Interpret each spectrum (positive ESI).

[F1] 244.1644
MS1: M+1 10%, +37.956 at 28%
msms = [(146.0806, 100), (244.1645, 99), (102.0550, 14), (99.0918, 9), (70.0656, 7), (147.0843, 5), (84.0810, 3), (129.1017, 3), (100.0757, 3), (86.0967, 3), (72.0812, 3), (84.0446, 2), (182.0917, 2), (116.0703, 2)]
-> Peaks explained: 146.0806 C6H12NO3+, 102.0550 C4H8NO2+. Ion formula probably C11H22N3O3+. Estimated probability 0.58. Observed at 8.0 min. CE 30.

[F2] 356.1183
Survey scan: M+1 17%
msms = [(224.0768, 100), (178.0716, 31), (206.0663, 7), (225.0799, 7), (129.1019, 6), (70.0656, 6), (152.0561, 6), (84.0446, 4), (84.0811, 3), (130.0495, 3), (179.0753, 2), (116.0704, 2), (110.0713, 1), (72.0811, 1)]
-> Peaks explained: 129.1019 C6H13N2O+, 70.0656 C4H8N+. C13H18N5O7+; most likely C13H17N5O7 as [M+H]+. No structure assigned. Estimated probability 0.97. Observed at 8.0 min. CE 30.
Structure candidates for C13H17N5O7 [M+H]+, most likely first: CC(Nc1nc(O)c2ncn(C3OC(CO)C(O)C3O)c2n1)C(=O)O 39%; CC(C(=O)O)C12N=CN(C3OC(CO)C(O)C3O)C1=NC(=N)NC2=O 4%; not listed 57%

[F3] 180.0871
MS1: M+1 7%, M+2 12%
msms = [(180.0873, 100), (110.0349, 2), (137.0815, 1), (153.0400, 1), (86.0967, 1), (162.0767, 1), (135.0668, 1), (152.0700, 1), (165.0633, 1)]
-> Main product ions: 162.0767 C7H8N5+, 137.0815 C6H9N4+, 135.0668 C6H7N4+, 110.0349 C4H4N3O+. C7H10N5O+; most likely C7H9N5O as [M+H]+. No structure assigned. Class: Imidazopyrimidines. Estimated probability 0.95. Observed at 8.0 min. CE 30.
Structure candidates for C7H9N5O [M+H]+, most likely first: CN(C)c1nc2nc[nH]c2c(=O)[nH]1 50%; not listed 50%

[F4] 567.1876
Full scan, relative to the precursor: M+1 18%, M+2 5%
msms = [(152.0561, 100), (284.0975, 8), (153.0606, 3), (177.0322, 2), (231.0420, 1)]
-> Ion formula C20H27N10O10+; adduct and structure open. Estimated probability 0.94. Observed at 8.0 min. CE 30.
Structure candidates for C10H13N5O5 [2M+H]+, most likely first: Guanosine, Nc1nc2c(ncn2C2OC(CO)C(O)C2O)c(=O)[nH]1 26%; Crotonoside, Nc1nc(O)nc2c1ncn2C1OC(CO)C(O)C1O 5%; 9-pentofuranosyl-9H-purin-6-amine 1-oxide, N=c1c2ncn(C3OC(CO)C(O)C3O)c2ncn1O 4%; not listed 65%

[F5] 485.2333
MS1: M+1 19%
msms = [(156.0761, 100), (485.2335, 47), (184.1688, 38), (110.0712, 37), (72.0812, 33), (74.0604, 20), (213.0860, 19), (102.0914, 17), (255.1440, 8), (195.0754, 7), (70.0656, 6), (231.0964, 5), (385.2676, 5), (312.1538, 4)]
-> Main product ions: 184.1688 C11H22NO+, 156.0761 C6H10N3O2+, 110.0712 C5H8N3+, 72.0812 C4H10N+. C20H33N6O8+; most likely C20H32N6O8 as [M+H]+. No structure assigned. Estimated probability 0.95. Observed at 8.0 min. CE 30.

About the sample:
Organism or sample type: Homo sapiens
Treatment: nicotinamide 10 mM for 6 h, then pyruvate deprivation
Strain: RKO
Material: colorectal cancer cells
Method: positive mode, HSS T3 reversed phase
Time: 72 h pyruvate deprivation
Sample: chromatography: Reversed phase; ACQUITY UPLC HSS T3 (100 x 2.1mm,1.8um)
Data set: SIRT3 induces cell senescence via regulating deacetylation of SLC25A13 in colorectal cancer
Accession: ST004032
